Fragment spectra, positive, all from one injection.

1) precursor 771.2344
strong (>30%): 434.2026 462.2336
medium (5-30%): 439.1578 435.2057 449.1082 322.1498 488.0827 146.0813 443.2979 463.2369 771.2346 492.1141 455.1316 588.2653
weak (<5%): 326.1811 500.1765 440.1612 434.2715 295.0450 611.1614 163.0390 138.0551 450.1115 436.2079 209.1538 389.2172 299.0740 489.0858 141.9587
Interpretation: Not annotated.

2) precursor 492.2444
strong (>30%): 209.1542 [C13H21O2+]
medium (5-30%): 133.1017 [C10H13+] 227.1646 [C13H23O3+] 191.1435 [C13H19O+] 109.1019 [C8H13+] 173.1331 [C13H17+] 151.1122 [C10H15O+] 167.1436 [C11H19O+] 109.0655 [C7H9O+] 153.0913 [C9H13O2+] 85.0293 [C4H5O2+] 121.1016 [C9H13+] 95.0499 [C6H7O+] 107.0863 [C8H11+] 83.0501 [C5H7O+] 127.0396 [C6H7O3+] 105.0191 [C3H5O4+] 147.1176 [C11H15+] 97.0657 [C6H9O+] 99.0450 [C5H7O2+] 149.1330 [C11H17+] 97.0294 [C5H5O2+] 83.0866 [C6H11+] 131.0864 [C10H11+] 81.0711 [C6H9+] 123.1178 [C9H15+] 125.0972 [C8H13O+] 175.1495 [C13H19+] 55.0555 [C4H7+]
weak (<5%): 93.0711 [C7H9+] 87.0088 [C3H3O3+] 105.0710 [C8H9+] 119.0865 [C9H11+] 95.0866 [C7H11+] 96.8583 109.0296
Interpretation: Likely formula C22H34O11 ([M+NH4]+, ion C22H38NO11+).

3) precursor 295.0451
strong (>30%): 163.0396 [C9H7O3+]
medium (5-30%): 145.0290 [C9H5O2+] 135.0447 [C8H7O2+]
Interpretation: Composition C13H11O8+; not identified further.

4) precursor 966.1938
strong (>30%): 163.0395 [C9H7O3+]
medium (5-30%): 295.0458 [C13H11O8+] 145.0290 [C9H5O2+] 135.0446 [C8H7O2+]
weak (<5%): 89.0395 117.0341
Interpretation: Likely formula C22H18O12 ([2M+NH4]+, ion C44H40NO24+). Another ion of the same compound would help confirm this.

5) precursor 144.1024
strong (>30%): 98.0976 [C6H12N+ loss of CH2O2]
medium (5-30%): 144.1028 [C7H14NO2+ precursor]
weak (<5%): 96.8584 96.8651 70.0664
Interpretation: Composition C7H14NO2+; not identified further.

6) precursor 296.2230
strong (>30%): 144.1029 [C7H14NO2+]
medium (5-30%): 107.0867 [C8H11+] 93.0711 [C7H9+] 98.0976 [C6H12N+] 95.0867 [C7H11+] 296.2239 [C17H30NO3+ precursor]
weak (<5%): 135.1180 [C10H15+]
Interpretation: Level 3: related to the [M+H]+ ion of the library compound, CCCCCCCCCC(=O)N=C(C(=O)O)C(C)C, with +C2H2 (+26.0157 Da). Formula C17H29NO3, [M+H]+. Likely change: C2H2 more (two carbons and a double bond). Treat the relationship as a lead only.

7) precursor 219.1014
strong (>30%): 219.1021 [C13H15O3+ precursor] 189.0914 [C12H13O2+ loss of CH2O] 174.0680 [C11H10O2+•] 201.0914 [C13H13O2+ loss of H2O]
medium (5-30%): 159.0808 [C11H11O+ loss of C2H4O2] 131.0860 [C10H11+ loss of C3H4O3] 141.0702 [C11H9+ loss of C2H6O3] 129.0703 [C10H9+ loss of C3H6O3] 157.0652 [C11H9O+ loss of C2H6O2] 169.0651 [C12H9O+ loss of CH6O2] 186.0680 [C12H10O2+•] 175.0758 [C11H11O2+ loss of C2H4O] 158.0732 191.1071 [C12H15O2+ loss of CO] 170.0731
weak (<5%): 131.0496
Interpretation: Composition C13H15O3+; not identified further.

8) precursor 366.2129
strong (>30%): 187.1333 [C10H19O3+] 96.8596 85.0658 [C5H9O+]
medium (5-30%): 169.1230 [C10H17O2+] 133.1017 [C10H13+] 151.1124 [C10H15O+] 71.0501 [C4H7O+] 218.7494 109.1023 [C8H13+] 176.1301 [C8H18NO3+]
Interpretation: Likely formula C16H28O8 ([M+NH4]+, ion C16H32NO8+).

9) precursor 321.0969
strong (>30%): 147.0445 [C9H7O2+]
medium (5-30%): 119.0497 [C8H7O+]
Interpretation: Likely formula C16H16O7 ([M+H]+, ion C16H17O7+). Class: Cinnamic acids and derivatives.
Structure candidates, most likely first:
  O=C(C=Cc1ccc(O)cc1)OC12CC(O)C(O)C(C1)OC2=O as [M+H]+ (10%)
  O=C(C=Cc1ccc(O)cc1)OC1CC(O)(C(=O)O)CC(O)C1O as [M+H-H2O]+ (7%)
  4-p-Coumaroyl-1,5-quinolactone, O=C(C=Cc1ccc(O)cc1)OC1C(O)CC2(O)CC1OC2=O as [M+H]+ (6%)
  O=C(C=Cc1ccc(O)cc1)OC1CC(C(=O)O)=CC(O)C1O as [M+H]+ (5%)
  3-p-Coumaroyl-1,5-quinolactone, O=C(C=Cc1ccc(O)cc1)OC1CC2(O)CC(OC2=O)C1O as [M+H]+ (5%)
  not listed (67%)

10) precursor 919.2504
strong (>30%): 163.0395 [C9H7O3+] 287.0563 [C15H11O6+]
medium (5-30%): 303.0507 [C15H11O7+] 325.0927 [C15H17O8+] 181.0501 [C9H9O4+] 145.0290 [C9H5O2+] 135.0446 [C8H7O2+]
weak (<5%): 307.0822 [C15H15O7+] 85.0293 89.0394
Interpretation: Composition C42H47O23+; not identified further.

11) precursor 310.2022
strong (>30%): 144.1027 [C7H14NO2+]
medium (5-30%): 98.0974 [C6H12N+] 93.0709 [C7H9+] 121.1020 [C9H13+] 310.2028 [C17H28NO4+ precursor] 75.0452 [C3H7O2+]
Interpretation: Composition C17H28NO4+; not identified further.

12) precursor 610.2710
strong (>30%): 163.1122 [C11H15O+] 233.1178 [C14H17O3+] 251.1284 [C14H19O4+] 269.1389 [C14H21O5+] 173.0966 [C12H13O+]
medium (5-30%): 145.1016 [C11H13+] 191.1071 [C12H15O2+] 187.1123 [C13H15O+] 215.1072 [C14H15O2+] 205.1229 [C13H17O2+] 143.0707 [C7H11O3+] 125.0603 [C7H9O2+] 97.0655 [C6H9O+] 121.0655 [C8H9O+] 107.0862 [C8H11+] 105.0707 [C8H9+] 159.1173 [C12H15+] 99.0449 [C5H7O2+] 147.1174 [C11H15+]
weak (<5%): 107.0499 [C7H7O+] 93.0707 [C7H9+] 96.8608 69.0709 [C5H9+] 139.0759 189.1282 85.0293
Interpretation: Likely formula C26H40O15 ([M+NH4]+, ion C26H44NO15+).
